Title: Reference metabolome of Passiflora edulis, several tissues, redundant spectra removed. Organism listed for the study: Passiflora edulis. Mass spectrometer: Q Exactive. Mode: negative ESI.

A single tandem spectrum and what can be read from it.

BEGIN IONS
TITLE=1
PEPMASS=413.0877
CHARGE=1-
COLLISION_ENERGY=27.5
59.0125 10
133.0285 43
161.0236 7
163.0029 8
175.0394 9
285.0403 31 C15H9O6- (loss of C6H8O3)
297.0403 62 C16H9O6- (loss of C5H8O3)
298.0441 6
309.0402 9 C17H9O6- (loss of C4H8O3)
311.0559 35 C17H11O6- (loss of C4H6O3)
313.0356 18 C16H9O7- (loss of C5H8O2)
325.0718 25 C18H13O6- (loss of C3H4O3)
339.0504 18
351.0873 35 C20H15O6- (loss of CH2O3)
369.0597 8
369.0981 20 C20H17O7- (loss of CO2)
395.0770 13 C21H15O8- (loss of H2O)
413.0876 100 C21H17O9- (precursor)
END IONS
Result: Ion formula C21H17O9-; adduct and structure open. Estimated probability 1.00.
